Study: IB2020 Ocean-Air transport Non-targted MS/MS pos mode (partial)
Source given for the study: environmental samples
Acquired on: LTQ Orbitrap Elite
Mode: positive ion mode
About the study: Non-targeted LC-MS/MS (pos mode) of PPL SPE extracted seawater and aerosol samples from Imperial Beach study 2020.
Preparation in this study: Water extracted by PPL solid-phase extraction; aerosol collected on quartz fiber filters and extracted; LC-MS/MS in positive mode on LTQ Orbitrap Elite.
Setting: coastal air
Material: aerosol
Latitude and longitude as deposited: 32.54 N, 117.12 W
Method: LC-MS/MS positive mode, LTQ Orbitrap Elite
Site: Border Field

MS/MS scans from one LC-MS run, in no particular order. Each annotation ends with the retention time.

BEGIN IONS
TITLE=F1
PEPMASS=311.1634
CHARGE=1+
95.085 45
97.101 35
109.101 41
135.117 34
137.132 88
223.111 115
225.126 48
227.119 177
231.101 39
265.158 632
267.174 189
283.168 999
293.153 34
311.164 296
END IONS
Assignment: The ion is C20H23O3+. Elutes at 9.4 min.
Fragment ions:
- 311.164: C20H23O3+ precursor
- 283.168: C19H23O2+ loss of CO
- 267.174: C19H23O+ loss of CO2
- 265.158: C19H21O+ loss of CH2O2
- 225.126: C16H17O+ loss of C4H6O2
- 223.111: C16H15O+ loss of C4H8O2
- 137.132: C10H17+
- 109.101: C8H13+
- 95.085: C7H11+

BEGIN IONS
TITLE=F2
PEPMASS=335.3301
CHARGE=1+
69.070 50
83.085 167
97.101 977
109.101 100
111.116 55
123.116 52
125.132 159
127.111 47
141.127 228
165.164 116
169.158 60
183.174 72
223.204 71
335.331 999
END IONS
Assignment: The ion is C23H43O+. Elutes at 11.7 min.
Fragment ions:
- 335.331: C23H43O+ precursor
- 223.204: C15H27O+
- 183.174: C12H23O+
- 169.158: C11H21O+
- 165.164: C12H21+
- 141.127: C9H17O+
- 127.111: C8H15O+
- 125.132: C9H17+
- 123.116: C9H15+
- 111.116: C8H15+
- 109.101: C8H13+
- 97.101: C7H13+
- 83.085: C6H11+
- 69.070: C5H9+

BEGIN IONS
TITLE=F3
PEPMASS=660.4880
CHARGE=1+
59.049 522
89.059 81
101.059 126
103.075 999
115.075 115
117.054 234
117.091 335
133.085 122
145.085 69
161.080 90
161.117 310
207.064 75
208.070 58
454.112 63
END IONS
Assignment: Likely formula C32H66O12 ([M+NH4]+, ion C32H70NO12+). Elutes at 8.4 min.
Fragment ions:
- 207.064: C11H11O4+
- 161.117: C8H17O3+
- 161.080: C7H13O4+
- 145.085: C7H13O3+
- 133.085: C6H13O3+
- 117.091: C6H13O2+
- 117.054: C5H9O3+
- 115.075: C6H11O2+
- 103.075: C5H11O2+
- 101.059: C5H9O2+
- 89.059: C4H9O2+
- 59.049: C3H7O+

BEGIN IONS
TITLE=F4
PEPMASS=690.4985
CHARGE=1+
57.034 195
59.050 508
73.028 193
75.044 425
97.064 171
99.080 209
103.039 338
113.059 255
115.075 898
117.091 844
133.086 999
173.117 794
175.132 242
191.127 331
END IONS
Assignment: Likely formula C33H68O13 ([M+NH4]+, ion C33H72NO13+). Elutes at 7.5 min.
Fragment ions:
- 191.127: C9H19O4+
- 175.132: C9H19O3+
- 173.117: C9H17O3+
- 133.086: C6H13O3+
- 117.091: C6H13O2+
- 115.075: C6H11O2+
- 113.059: C6H9O2+
- 103.039: C4H7O3+
- 99.080: C6H11O+
- 97.064: C6H9O+
- 75.044: C3H7O2+
- 73.028: C3H5O2+
- 59.050: C3H7O+
- 57.034: C3H5O+

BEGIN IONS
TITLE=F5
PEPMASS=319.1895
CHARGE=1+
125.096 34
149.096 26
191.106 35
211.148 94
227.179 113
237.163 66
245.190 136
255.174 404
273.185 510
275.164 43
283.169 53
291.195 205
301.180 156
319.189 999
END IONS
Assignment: The ion is C19H27O4+. Elutes at 7.4 min.
Fragment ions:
- 319.189: C19H27O4+ precursor
- 301.180: C19H25O3+ loss of H2O
- 291.195: C18H27O3+ loss of CO
- 283.169: C19H23O2+ loss of 2 H2O
- 275.164: C17H23O3+ loss of C2H4O
- 273.185: C18H25O2+ loss of CH2O2
- 255.174: C18H23O+ loss of CH2O2 + H2O
- 245.190: C17H25O+ loss of C2H2O3
- 237.163: C18H21+ loss of CH6O4
- 227.179: C17H23+ loss of C2H4O4
- 211.148: C16H19+
- 191.106: C12H15O2+
- 149.096: C10H13O+
- 125.096: C8H13O+

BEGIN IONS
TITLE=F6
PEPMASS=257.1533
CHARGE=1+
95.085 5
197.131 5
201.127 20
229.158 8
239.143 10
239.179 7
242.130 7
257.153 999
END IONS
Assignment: The ion is C17H21O2+. Elutes at 8.9 min.
Fragment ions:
- 257.153: C17H21O2+ precursor
- 242.130: C16H18O2+•
- 239.143: C17H19O+ loss of H2O
- 229.158: C16H21O+ loss of CO
- 201.127: C14H17O+ loss of C3H4O
- 197.131: C15H17+ loss of C2H4O2
- 95.085: C7H11+

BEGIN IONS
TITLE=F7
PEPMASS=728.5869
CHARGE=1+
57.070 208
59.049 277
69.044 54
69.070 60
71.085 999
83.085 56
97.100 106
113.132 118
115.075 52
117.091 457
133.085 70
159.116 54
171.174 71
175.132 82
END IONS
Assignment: Likely formula C38H78O11 ([M+NH4]+, ion C38H82NO11+). Elutes at 11.3 min.
Chance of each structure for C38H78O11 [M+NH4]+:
- 0.14 CCCCCCCCOC(C)COC(C)COC(C)COC(C)COC(C)COC(C)COC(C)COC(C)COC(C)COC(C)CO
- 0.09 CCCCCCCCOCC(C)OCC(C)OCC(C)OCC(C)OCC(C)OCC(C)OCC(C)OCC(C)OCC(C)OCC(C)O (in silico)
- 0.77 other
Fragment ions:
- 175.132: C9H19O3+
- 171.174: C11H23O+
- 159.116: C12H15+
- 117.091: C6H13O2+
- 115.075: C6H11O2+
- 113.132: C8H17+
- 97.100: C7H13+
- 83.085: C6H11+
- 71.085: C5H11+
- 69.070: C5H9+
- 59.049: C3H7O+
- 57.070: C4H9+

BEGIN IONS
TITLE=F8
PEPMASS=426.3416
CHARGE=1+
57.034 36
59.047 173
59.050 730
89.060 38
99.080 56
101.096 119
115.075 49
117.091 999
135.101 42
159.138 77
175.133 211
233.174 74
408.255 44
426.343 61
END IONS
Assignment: Likely formula C21H44O7 ([M+NH4]+, ion C21H48NO7+). Elutes at 8.6 min.
Chance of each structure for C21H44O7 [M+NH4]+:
- 0.12 CC(O)COC(C)COC(C)COC(C)COC(C)COC(C)COC(C)C (in silico)
- 0.09 CC(C)OC(C)COC(C)COC(C)COC(C)COC(C)COC(C)CO
- 0.79 other
Fragment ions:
- 426.343: C21H48NO7+ precursor
- 233.174: C12H25O4+
- 175.133: C9H19O3+
- 159.138: C9H19O2+
- 135.101: C6H15O3+
- 117.091: C6H13O2+
- 115.075: C6H11O2+
- 101.096: C6H13O+
- 99.080: C6H11O+
- 59.050: C3H7O+

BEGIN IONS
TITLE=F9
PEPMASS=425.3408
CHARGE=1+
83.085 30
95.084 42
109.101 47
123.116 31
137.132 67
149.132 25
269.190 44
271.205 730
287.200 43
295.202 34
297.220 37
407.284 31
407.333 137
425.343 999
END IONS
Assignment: The ion is C29H45O2+. Elutes at 10.8 min.
Fragment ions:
- 425.343: C29H45O2+ precursor
- 297.220: C21H29O+
- 287.200: C19H27O2+
- 271.205: C19H27O+
- 269.190: C19H25O+
- 137.132: C10H17+
- 123.116: C9H15+
- 109.101: C8H13+
- 83.085: C6H11+

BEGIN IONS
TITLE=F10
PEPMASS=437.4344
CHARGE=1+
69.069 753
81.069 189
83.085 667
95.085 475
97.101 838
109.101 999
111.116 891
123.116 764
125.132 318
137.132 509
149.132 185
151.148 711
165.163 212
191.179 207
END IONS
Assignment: The ion is C29H57O2+. Elutes at 11.8 min.
Fragment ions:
- 191.179: C14H23+
- 165.163: C12H21+
- 151.148: C11H19+
- 149.132: C11H17+
- 137.132: C10H17+
- 125.132: C9H17+
- 123.116: C9H15+
- 111.116: C8H15+
- 109.101: C8H13+
- 97.101: C7H13+
- 95.085: C7H11+
- 83.085: C6H11+
- 81.069: C6H9+
- 69.069: C5H9+

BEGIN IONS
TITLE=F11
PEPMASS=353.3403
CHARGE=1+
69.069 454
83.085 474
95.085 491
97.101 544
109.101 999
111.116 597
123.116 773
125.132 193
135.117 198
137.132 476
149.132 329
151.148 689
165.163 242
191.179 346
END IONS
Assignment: Level 3: related to FA 22:1, with +CH2 (+14.0157 Da). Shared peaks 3, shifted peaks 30. That gives C23H44O2 ([M+H]+). Most simply one more CH2 (methylated form or homolog), position undetermined. Treat the relationship as a lead only. Elutes at 10.9 min.
Fragment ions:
- 191.179: C14H23+
- 165.163: C12H21+
- 151.148: C11H19+
- 149.132: C11H17+
- 137.132: C10H17+
- 135.117: C10H15+
- 125.132: C9H17+
- 123.116: C9H15+
- 111.116: C8H15+
- 109.101: C8H13+
- 97.101: C7H13+
- 95.085: C7H11+
- 83.085: C6H11+
- 69.069: C5H9+

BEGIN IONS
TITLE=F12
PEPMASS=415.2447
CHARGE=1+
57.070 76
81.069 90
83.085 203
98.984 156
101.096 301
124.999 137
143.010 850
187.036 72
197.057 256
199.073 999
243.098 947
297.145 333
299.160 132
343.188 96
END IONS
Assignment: [M+H]+ of C18H39O8P; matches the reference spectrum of CCCCOCCOP(=O)(OCCOCCCC)OCCOCCC(C)O. Elutes at 8.1 min.
Fragment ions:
- 343.188: C14H32O7P+ loss of C4H8O
- 299.160: C12H28O6P+
- 297.145: C12H26O6P+
- 243.098: C8H20O6P+
- 199.073: C6H16O5P+
- 197.057: C6H14O5P+
- 187.036: C4H12O6P+
- 143.010: C2H8O5P+
- 124.999: C2H6O4P+
- 101.096: C6H13O+ (*CCOCCCC)
- 98.984: H4O4P+
- 83.085: C6H11+
- 81.069: C6H9+
- 57.070: C4H9+ (*CCCC)

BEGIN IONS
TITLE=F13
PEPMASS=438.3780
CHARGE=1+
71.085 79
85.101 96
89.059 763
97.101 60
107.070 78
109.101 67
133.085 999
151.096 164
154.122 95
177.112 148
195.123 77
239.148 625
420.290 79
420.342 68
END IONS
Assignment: Likely formula C23H48O6 ([M+NH4]+, ion C23H52NO6+). Likely class: Organooxygen compounds. Elutes at 10.8 min.
Chance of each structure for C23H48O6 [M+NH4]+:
- 0.22 2-[2-[2-[2-(2-tridecoxyethoxy)ethoxy]ethoxy]ethoxy]ethanol, CCCCCCCCCCCCCOCCOCCOCCOCCOCCO
- 0.05 CCCCCCCCCCCC(C)OCCOCCOCCOCCOCCO (in silico)
- 0.73 other
Fragment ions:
- 239.148: C10H23O6+
- 195.123: C8H19O5+
- 154.122: C9H16NO+
- 151.096: C6H15O4+
- 109.101: C8H13+
- 107.070: C4H11O3+
- 97.101: C7H13+
- 85.101: C6H13+
- 71.085: C5H11+

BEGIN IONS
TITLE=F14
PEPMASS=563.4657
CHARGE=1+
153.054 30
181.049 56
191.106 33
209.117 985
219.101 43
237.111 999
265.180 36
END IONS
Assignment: The ion is C35H63O5+. Elutes at 13.8 min.
Fragment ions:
- 237.111: C13H17O4+
- 219.101: C13H15O3+
- 209.117: C12H17O3+
- 181.049: C9H9O4+

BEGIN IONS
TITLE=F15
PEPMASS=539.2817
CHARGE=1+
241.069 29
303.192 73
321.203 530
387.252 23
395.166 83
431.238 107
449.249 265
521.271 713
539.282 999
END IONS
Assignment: Likely formula C26H44O10 ([M+Na]+, ion C26H44NaO10+). Elutes at 8.0 min.
Fragment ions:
- 539.282: C26H44NaO10+ precursor
- 521.271: C26H42NaO9+ loss of H2O
- 449.249: C23H38NaO7+ loss of C3H6O3
- 431.238: C23H36NaO6+
- 395.166: C18H28NaO8+
- 321.203: C17H30NaO4+
- 303.192: C17H28NaO3+

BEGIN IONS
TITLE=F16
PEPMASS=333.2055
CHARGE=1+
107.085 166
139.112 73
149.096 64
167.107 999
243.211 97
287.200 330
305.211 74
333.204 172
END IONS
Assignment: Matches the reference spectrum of 9-hydroxy-7-(2-hydroxypropan-2-yl)-1,4a-dimethyl-2,3,4,9,10,10a-hexahydrophenanthrene-1-carboxylic acid. Formula C20H28O4, ion [M+H]+, structure O=C(O)C1(C)CCCC2(C)c3ccc(C(C)(C)O)cc3C(O)CC12. Elutes at 7.6 min.
Fragment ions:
- 333.204: C20H29O4+ precursor
- 287.200: C19H27O2+ loss of CH2O2
- 243.211: C18H27+ loss of C2H2O4
- 167.107: C10H15O2+
- 149.096: C10H13O+
- 139.112: C9H15O+
- 107.085: C8H11+

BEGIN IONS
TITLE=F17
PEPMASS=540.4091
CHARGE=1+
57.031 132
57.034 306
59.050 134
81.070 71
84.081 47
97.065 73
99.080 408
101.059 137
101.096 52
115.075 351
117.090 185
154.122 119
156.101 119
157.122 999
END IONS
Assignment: Likely formula C27H54O9 ([M+NH4]+, ion C27H58NO9+). Likely class: Organooxygen compounds. Elutes at 9.2 min.
Chance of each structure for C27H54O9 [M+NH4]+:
- 0.09 C=CCOCC(C)OCC(C)OCC(C)OCC(C)OCC(C)OCC(C)OCC(C)OCC(C)O (in silico)
- 0.08 C=CCOC(C)COC(C)COC(C)COC(C)COC(C)COC(C)COC(C)COC(C)CO (in silico)
- 0.83 other
Fragment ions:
- 157.122: C9H17O2+
- 156.101: C8H14NO2+
- 154.122: C9H16NO+
- 117.090: C6H13O2+
- 115.075: C6H11O2+
- 101.096: C6H13O+
- 101.059: C5H9O2+
- 99.080: C6H11O+
- 97.065: C6H9O+
- 81.070: C6H9+
- 59.050: C3H7O+
- 57.034: C3H5O+

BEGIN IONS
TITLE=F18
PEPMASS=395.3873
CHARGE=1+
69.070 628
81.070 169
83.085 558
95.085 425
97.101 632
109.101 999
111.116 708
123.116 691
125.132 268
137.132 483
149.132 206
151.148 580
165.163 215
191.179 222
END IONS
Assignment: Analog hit: FA 22:1 | [M+H]+ | delta +56.0626 | +C4H8. (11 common, 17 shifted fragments) Ion C26H51O2+, neutral C26H50O2. Most simply C4H8 more (longer chain), position undetermined. The formula is firmer than the structure. Elutes at 11.3 min.
Fragment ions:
- 191.179: C14H23+
- 165.163: C12H21+
- 151.148: C11H19+
- 149.132: C11H17+
- 137.132: C10H17+
- 125.132: C9H17+
- 123.116: C9H15+
- 111.116: C8H15+
- 109.101: C8H13+
- 97.101: C7H13+
- 95.085: C7H11+
- 83.085: C6H11+
- 81.070: C6H9+
- 69.070: C5H9+

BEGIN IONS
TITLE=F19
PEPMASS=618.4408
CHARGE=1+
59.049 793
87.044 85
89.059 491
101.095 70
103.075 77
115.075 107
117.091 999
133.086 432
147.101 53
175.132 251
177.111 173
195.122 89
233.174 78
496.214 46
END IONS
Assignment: Likely formula C29H60O12 ([M+NH4]+, ion C29H64NO12+). Elutes at 6.8 min.
Chance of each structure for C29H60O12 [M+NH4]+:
- 0.16 CC(CO)OCC(C)OCC(C)OCC(C)OCC(C)OCC(C)OCC(C)OCCOCCOCCOCCO (in silico)
- 0.84 other
Fragment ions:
- 233.174: C12H25O4+
- 195.122: C8H19O5+
- 177.111: C8H17O4+
- 175.132: C9H19O3+
- 147.101: C7H15O3+
- 133.086: C6H13O3+
- 117.091: C6H13O2+
- 115.075: C6H11O2+
- 103.075: C5H11O2+
- 101.095: C6H13O+
- 89.059: C4H9O2+
- 87.044: C4H7O2+
- 59.049: C3H7O+

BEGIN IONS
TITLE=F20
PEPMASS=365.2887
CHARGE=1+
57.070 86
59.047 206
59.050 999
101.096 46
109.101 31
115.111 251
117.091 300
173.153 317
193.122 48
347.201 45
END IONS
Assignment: Likely formula C19H40O6 ([M+H]+, ion C19H41O6+). Likely class: Organooxygen compounds. Elutes at 8.8 min.
Chance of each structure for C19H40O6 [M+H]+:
- 0.11 5,8,11,14-tetramethyl-4,7,10,13,16-pentaoxaicosan-2-ol, CCCCOCC(C)OCC(C)OCC(C)OCC(C)OCC(C)O
- 0.10 CCCCOC(C)COC(C)COC(C)COC(C)COC(C)CO
- 0.05 CC(C)COC(C)COC(C)COC(C)COC(C)COC(C)CO
- 0.74 other
Fragment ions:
- 193.122: C12H17O2+
- 173.153: C10H21O2+
- 117.091: C6H13O2+
- 115.111: C7H15O+
- 101.096: C6H13O+
- 59.050: C3H7O+
- 57.070: C4H9+

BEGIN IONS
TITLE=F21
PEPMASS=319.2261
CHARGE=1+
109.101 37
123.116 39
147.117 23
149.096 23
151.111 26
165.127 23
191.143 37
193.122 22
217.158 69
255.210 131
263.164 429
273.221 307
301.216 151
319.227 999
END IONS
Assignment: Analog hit: 7-hydroxy-1,4a-dimethyl-9-oxo-7-propan-2-yl-2,3,4,4b,5,6,10,10a-octahydrophenanthrene-1-carboxylic acid | CC(C)C1(O)C=C2C(=O)CC3C(C)(C(=O)O)CCCC3(C)C2CC1 | [M+H-H2O]+ | delta +2.0157 | +H2. (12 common, 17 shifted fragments) That gives C20H31O3+. Treat the relationship as a lead only. Elutes at 9.6 min.
Fragment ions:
- 319.227: C20H31O3+ precursor
- 301.216: C20H29O2+ loss of H2O
- 273.221: C19H29O+ loss of CH2O2
- 263.164: C16H23O3+ loss of C4H8
- 255.210: C19H27+ loss of CH2O2 + H2O
- 217.158: C15H21O+
- 191.143: C13H19O+
- 165.127: C11H17O+
- 151.111: C10H15O+
- 149.096: C10H13O+
- 147.117: C11H15+
- 123.116: C9H15+
- 109.101: C8H13+

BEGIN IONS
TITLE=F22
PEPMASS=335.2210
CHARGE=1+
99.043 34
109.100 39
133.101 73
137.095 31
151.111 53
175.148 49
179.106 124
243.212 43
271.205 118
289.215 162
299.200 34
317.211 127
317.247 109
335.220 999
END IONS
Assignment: The ion is C20H31O4+. Elutes at 8.3 min.
Fragment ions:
- 335.220: C20H31O4+ precursor
- 317.211: C20H29O3+ loss of H2O
- 299.200: C20H27O2+ loss of 2 H2O
- 289.215: C19H29O2+ loss of CH2O2
- 271.205: C19H27O+ loss of CH2O2 + H2O
- 179.106: C11H15O2+
- 175.148: C13H19+
- 151.111: C10H15O+
- 137.095: C9H13O+
- 133.101: C10H13+
- 109.100: C8H13+
- 99.043: C5H7O2+

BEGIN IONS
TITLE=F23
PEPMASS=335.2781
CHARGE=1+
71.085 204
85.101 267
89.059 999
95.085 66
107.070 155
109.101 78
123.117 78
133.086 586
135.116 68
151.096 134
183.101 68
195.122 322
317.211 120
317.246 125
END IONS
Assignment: Likely formula C18H38O5 ([M+H]+, ion C18H39O5+). Elutes at 9.5 min.
Chance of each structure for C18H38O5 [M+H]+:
- 0.30 2-[2-[2-(2-decoxyethoxy)ethoxy]ethoxy]ethanol, CCCCCCCCCCOCCOCCOCCOCCO
- 0.07 2-[2-[2-[2-(3-methylnonoxy)ethoxy]ethoxy]ethoxy]ethanol, CCCCCCC(C)CCOCCOCCOCCOCCO
- 0.06 2-[2-[2-[2-(8-methylnonoxy)ethoxy]ethoxy]ethoxy]ethanol, CC(C)CCCCCCCOCCOCCOCCOCCO
- 0.03 2-[2-[2-[2-(7-methylnonoxy)ethoxy]ethoxy]ethoxy]ethanol, CCC(C)CCCCCCOCCOCCOCCOCCO
- 0.54 other
Fragment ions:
- 195.122: C8H19O5+
- 151.096: C6H15O4+
- 135.116: C10H15+
- 123.117: C9H15+
- 109.101: C8H13+
- 107.070: C4H11O3+
- 95.085: C7H11+
- 85.101: C6H13+
- 71.085: C5H11+
